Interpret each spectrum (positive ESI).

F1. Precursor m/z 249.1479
91.054 (31) C7H7+
105.069 (52) C8H9+
119.084 (70) C9H11+
131.084 (81) C10H11+
133.100 (54) C10H13+
145.100 (91) C11H13+
147.116 (30) C11H15+
159.116 (60) C12H15+ (C3H6O3 lost)
161.132 (42) C12H17+ (C3H4O3 lost)
187.147 (100) C14H19+ (CH2O3 lost)
The ion is C15H21O3+. Confidence 1.00. RT = 3.8 min

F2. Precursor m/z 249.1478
105.068 (23) C8H9+
107.084 (26) C8H11+
117.069 (25) C9H9+
119.084 (44) C9H11+
131.084 (81) C10H11+
133.099 (28) C10H13+
145.101 (92) C11H13+
147.116 (26) C11H15+
159.116 (34) C12H15+ (C3H6O3 lost)
187.148 (100) C14H19+ (CH2O3 lost)
The ion is C15H21O3+. Confidence 1.00. RT = 3.9 min

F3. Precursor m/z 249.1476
105.069 (24) C8H9+
119.085 (39) C9H11+
133.100 (29) C10H13+
143.084 (22) C11H11+
145.100 (81) C11H13+
147.079 (25) C10H11O+
159.116 (28) C12H15+ (C3H6O3 lost)
161.131 (83) C12H17+ (C3H4O3 lost)
185.131 (57) C14H17+ (CH2O2 + H2O lost)
203.142 (100) C14H19O+ (CH2O2 lost)
The ion is C15H21O3+. Class: Prenol lipids. Confidence 1.00. RT = 4.0 min

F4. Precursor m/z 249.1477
105.069 (48) C8H9+
119.084 (66) C9H11+
131.084 (46) C10H11+
133.100 (44) C10H13+
145.100 (100) C11H13+
159.115 (36) C12H15+ (C3H6O3 lost)
161.131 (73) C12H17+ (C3H4O3 lost)
185.132 (58)
187.146 (35) C14H19+ (CH2O3 lost)
203.142 (67) C14H19O+ (CH2O2 lost)
The ion is C15H21O3+. Class: Prenol lipids. Confidence 1.00. RT = 4.0 min

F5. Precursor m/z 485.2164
135.043 (21) C8H7O2+
177.053 (6) C10H9O3+
219.064 (4) C12H11O4+
231.064 (100) C13H11O4+
232.067 (15)
259.059 (4)
269.080 (6) C16H13O4+
449.197 (6)
467.208 (5)
485.218 (22) C27H33O8+ precursor
C27H33O8+; most likely C27H32O8 as [M+H]+. No structure assigned. Confidence 0.97. RT = 4.0 min.
Ranked candidates for C27H32O8 [M+H]+: Arisugacin O, COc1ccc(-c2cc3c(c(=O)o2)CC2(O)C(C)(CCC4(O)C(C)(C)C(O)CC(=O)C24C)O3)cc1, p=0.16; Isoterreulactone A, COc1ccc(-c2cc3c(c(=O)o2)CC2(O)C(C)(CCC4(O)C(C)(C)OC(=O)CCC42C)O3)cc1, p=0.07; COc1ccc(-c2cc3c(c(=O)o2)CC2C(C)(CCC4(O)C(C)(C)OC(=O)C(O)CC24C)O3)cc1, p=0.03; something else, p=0.74

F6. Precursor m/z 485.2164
135.043 (28) C8H7O2+
177.053 (7) C10H9O3+
217.049 (5) C12H9O4+
231.064 (100) C13H11O4+
232.068 (15)
243.065 (12)
255.137 (5) C17H19O2+
353.138 (21)
354.141 (6)
485.216 (24) C27H33O8+ precursor
C27H33O8+; most likely C27H32O8 as [M+H]+. No structure assigned. Confidence 0.97. RT = 4.1 min.
Ranked candidates for C27H32O8 [M+H]+: Arisugacin O, COc1ccc(-c2cc3c(c(=O)o2)CC2(O)C(C)(CCC4(O)C(C)(C)C(O)CC(=O)C24C)O3)cc1, p=0.16; Isoterreulactone A, COc1ccc(-c2cc3c(c(=O)o2)CC2(O)C(C)(CCC4(O)C(C)(C)OC(=O)CCC42C)O3)cc1, p=0.07; COc1ccc(-c2cc3c(c(=O)o2)CC2C(C)(CCC4(O)C(C)(C)OC(=O)C(O)CC24C)O3)cc1, p=0.03; something else, p=0.74

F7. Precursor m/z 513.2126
151.038 (37) C8H7O3+
221.153 (31)
231.138 (17) C12H20FO3+
247.060 (100)
248.064 (14)
285.076 (18)
323.092 (14)
477.192 (55) C24H23F2N8O+ (2 H2O lost)
478.195 (18)
495.203 (12) C24H25F2N8O2+ (H2O lost)
Level 4: C24H27F2N8O3+. RT = 4.2 min

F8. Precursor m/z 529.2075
109.100 (6) C8H13+
135.043 (35) C8H7O2+
167.106 (6) C10H15O2+
177.053 (10) C10H9O3+
231.065 (100) C13H11O4+
232.068 (15)
269.081 (12)
449.195 (7)
511.196 (8)
529.208 (31) C28H33O10+ precursor
C28H33O10+; most likely C28H32O10 as [M+H]+. No structure assigned. Confidence 0.97. RT = 4.3 min

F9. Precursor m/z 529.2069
109.100 (5) C8H13+
135.043 (37) C8H7O2+
167.106 (7) C10H15O2+
177.054 (11) C10H9O3+
231.065 (100) C13H11O4+
232.068 (14)
269.081 (12)
449.197 (6)
511.196 (8)
529.208 (27) C28H33O10+ precursor
C28H33O10+; most likely C28H32O10 as [M+H]+. No structure assigned. Confidence 0.97. RT = 4.3 min

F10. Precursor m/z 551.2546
366.100 (77)
367.107 (93) C23H15N2O3+
371.102 (94)
372.109 (68)
385.117 (57) C23H17N2O4+
422.163 (100) C32H22O+•
423.169 (72)
435.171 (45) C33H23O+
440.174 (69) C32H24O2+•
441.179 (46)
C34H35N2O5+; most likely C34H34N2O5 as [M+H]+. No structure assigned. Confidence 0.95. RT = 5.0 min

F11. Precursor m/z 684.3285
123.041 (33)
137.056 (13)
195.097 (13)
198.127 (100)
209.078 (12)
280.106 (11)
297.150 (22) C17H18FN4+
315.160 (87)
425.216 (25)
620.311 (13) C36H39FN7O2+ (CH2O2 + H2O lost)
Level 4: C37H42FN7O5 | [M+H]+. RT = 5.7 min

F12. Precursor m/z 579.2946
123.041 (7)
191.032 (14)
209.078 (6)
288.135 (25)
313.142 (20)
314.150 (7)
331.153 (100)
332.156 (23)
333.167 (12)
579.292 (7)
No confident match or formula. RT = 6.1 min

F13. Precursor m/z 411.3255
145.100 (34) C11H13+
147.116 (30) C11H15+
157.102 (20)
159.115 (20) C12H15+
173.095 (23) C12H13O+
173.130 (21)
175.111 (29) C12H15O+
251.178 (21) C19H23+
269.189 (100) C19H25O+
270.192 (23)
Ion formula probably C28H43O2+. Class: Steroids and steroid derivatives. Confidence 0.80. RT = 6.1 min.
Ranked candidates for C28H42O2 [M+H]+: CC(C)C(C)C=CC(C)C1CCC2C3=C(CCC21C)C1(C)CCC(O)CC1=CC3=O, p=0.14; 12alpha-hydroxyergosta-7,22,24(28)-triene-3-one, C=C(C=CC(C)C1CCC2C3=CCC4CC(=O)CCC4(C)C3CC(O)C21C)C(C)C, p=0.04; something else, p=0.82

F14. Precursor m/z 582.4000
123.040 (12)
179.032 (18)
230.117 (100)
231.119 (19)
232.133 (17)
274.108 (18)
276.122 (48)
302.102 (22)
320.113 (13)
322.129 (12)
No annotation. RT = 6.3 min

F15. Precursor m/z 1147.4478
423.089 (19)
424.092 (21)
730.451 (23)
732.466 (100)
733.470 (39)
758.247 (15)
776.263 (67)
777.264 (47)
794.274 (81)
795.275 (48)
Unassigned. RT = 6.7 min

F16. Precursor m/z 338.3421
83.085 (66) C6H11+
97.101 (76) C7H13+
100.075 (53) C5H10NO+
109.101 (50) C8H13+
114.090 (65) C6H12NO+
135.116 (95) C10H15+
149.132 (74) C11H17+
303.305 (54)
321.316 (59)
338.342 (100) C22H44NO+ precursor
C22H43NO, seen as [M+H]+: FA 22:1 amide. Class: fatty acid amide. RT = 6.8 min

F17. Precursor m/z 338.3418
83.085 (53) C6H11+
95.085 (49) C7H11+
97.064 (46) C6H9O+
97.101 (58) C7H13+
100.075 (64) C5H10NO+
111.116 (47) C8H15+
121.101 (57) C9H13+
135.116 (71) C10H15+
149.132 (57)
338.342 (100) C22H44NO+ precursor
[M+H]+ of FA 22:1 amide, C22H43NO; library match, given at the level the spectrum supports. Class: fatty acid amide. RT = 6.9 min

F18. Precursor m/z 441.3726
109.101 (76) C8H13+
123.041 (68)
123.114 (68)
137.132 (86) C10H17+
191.178 (68) C14H23+
201.164 (76)
203.178 (100) C15H23+
215.179 (67) C16H23+
405.352 (97)
423.363 (99)
The ion is C30H49O2+. Class: Prenol lipids. Confidence 1.00. RT = 6.9 min

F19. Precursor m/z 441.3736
95.085 (68) C7H11+
107.084 (53) C8H11+
109.100 (100) C8H13+
121.100 (66) C9H13+
123.116 (67) C9H15+
133.100 (61) C10H13+
135.116 (70) C10H15+
149.132 (88) C11H17+
163.148 (60) C12H19+
205.194 (57) C15H25+
Ion formula probably C30H49O2+. Class: Prenol lipids. Confidence 0.90. RT = 7.1 min

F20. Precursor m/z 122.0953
77.039 (7) C6H5+ (C2H7N lost)
79.053 (16) C6H7+ (C2H5N lost)
81.070 (5) C6H9+ (C2H3N lost)
92.050 (5) C6H6N+ (C2H6 lost)
95.049 (5)
105.044 (13)
106.065 (44) C7H8N+ (CH4 lost)
107.072 (24) C7H9N+•
120.081 (12)
122.095 (100) C8H12N+ precursor
C8H12N+; most likely C8H11N as [M+H]+. No structure assigned. Confidence 0.89. RT = 7.3 min.
Ranked candidates for C8H11N [M+H]+: 2,4,6-Trimethylpyridine, Cc1cc(C)nc(C)c1, p=0.21; 3,5-Xylidine, Cc1cc(C)cc(N)c1, p=0.04; 2,3-Xylidine, Cc1cccc(N)c1C, p=0.03; 2,4-Dimethylaniline, Cc1ccc(N)c(C)c1, p=0.03; something else, p=0.69

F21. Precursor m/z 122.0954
79.053 (12) C6H7+ (C2H5N lost)
81.069 (3) C6H9+ (C2H3N lost)
82.064 (3) C5H8N+ (C3H4 lost)
93.055 (2)
95.049 (3)
105.044 (9)
106.063 (17) C7H8N+ (CH4 lost)
107.072 (15) C7H9N+•
120.081 (12)
122.095 (100) C8H12N+ precursor
C8H12N+; most likely C8H11N as [M+H]+. No structure assigned. Confidence 0.88. RT = 7.4 min.
Ranked candidates for C8H11N [M+H]+: 2,4,6-Trimethylpyridine, Cc1cc(C)nc(C)c1, p=0.21; 3,5-Xylidine, Cc1cc(C)cc(N)c1, p=0.04; 2,3-Xylidine, Cc1cccc(N)c1C, p=0.03; 2,4-Dimethylaniline, Cc1ccc(N)c(C)c1, p=0.03; something else, p=0.69

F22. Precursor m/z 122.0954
79.053 (16) C6H7+ (C2H5N lost)
81.070 (3) C6H9+ (C2H3N lost)
95.047 (4)
105.044 (16)
106.065 (28) C7H8N+ (CH4 lost)
107.072 (23) C7H9N+•
108.077 (6)
120.080 (15)
122.095 (100) C8H12N+ precursor
C8H12N+; most likely C8H11N as [M+H]+. No structure assigned. Confidence 0.89. RT = 7.5 min.
Ranked candidates for C8H11N [M+H]+: 2,4,6-Trimethylpyridine, Cc1cc(C)nc(C)c1, p=0.21; 3,5-Xylidine, Cc1cc(C)cc(N)c1, p=0.04; 2,3-Xylidine, Cc1cccc(N)c1C, p=0.03; 2,4-Dimethylaniline, Cc1ccc(N)c(C)c1, p=0.03; something else, p=0.69

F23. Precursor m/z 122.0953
77.039 (10) C6H5+ (C2H7N lost)
79.053 (10) C6H7+ (C2H5N lost)
81.069 (5) C6H9+ (C2H3N lost)
95.084 (3) C7H11+ (HCN lost)
105.043 (7)
106.064 (23) C7H8N+ (CH4 lost)
107.072 (22) C7H9N+•
108.076 (4)
120.080 (10)
122.096 (100) C8H12N+ precursor
C8H12N+; most likely C8H11N as [M+H]+. No structure assigned. Confidence 0.89. RT = 8.2 min.
Ranked candidates for C8H11N [M+H]+: 2,4,6-Trimethylpyridine, Cc1cc(C)nc(C)c1, p=0.21; 3,5-Xylidine, Cc1cc(C)cc(N)c1, p=0.04; 2,3-Xylidine, Cc1cccc(N)c1C, p=0.03; 2,4-Dimethylaniline, Cc1ccc(N)c(C)c1, p=0.03; something else, p=0.69

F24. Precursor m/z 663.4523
383.137 (7) C22H24O4P+
439.202 (28) C26H32O4P+
440.207 (8)
495.264 (100) C30H40O4P+
496.268 (29)
551.328 (59)
552.330 (24)
607.391 (37)
608.394 (13)
663.454 (14) C42H64O4P+ precursor
Putatively Tris(2,4-di-tert-butylphenyl)phosphate (C42H63O4P, [M+H]+): CC(C)(C)c1ccc(OP(=O)(Oc2ccc(C(C)(C)C)cc2C(C)(C)C)Oc2ccc(C(C)(C)C)cc2C(C)(C)C)c(C(C)(C)C)c1. Class: Organic phosphoric acids and derivatives. RT = 8.6 min

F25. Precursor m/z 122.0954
77.040 (3)
78.037 (3)
79.053 (22) C6H7+ (C2H5N lost)
80.057 (6)
95.051 (8)
105.043 (11)
106.064 (26) C7H8N+ (CH4 lost)
107.072 (28) C7H9N+•
120.079 (12)
122.095 (100) C8H12N+ precursor
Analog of 3,5-Dimethylpyridine (Cc1cncc(C)c1); mass difference +14.0157, +CH2. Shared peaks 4, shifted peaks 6. Likely C8H11N, observed as [M+H]+. Suggests one more CH2 (methylated form or homolog). The scaffold is a hypothesis. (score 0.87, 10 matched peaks). RT = 9.2 min

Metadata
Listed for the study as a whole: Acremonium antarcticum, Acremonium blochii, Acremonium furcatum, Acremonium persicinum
Instrument: impact HD
Preparation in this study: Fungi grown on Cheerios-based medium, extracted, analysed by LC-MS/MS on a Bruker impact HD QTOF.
Method: LC-MS/MS, Bruker impact HD
Medium: Cheerios-based medium
Project: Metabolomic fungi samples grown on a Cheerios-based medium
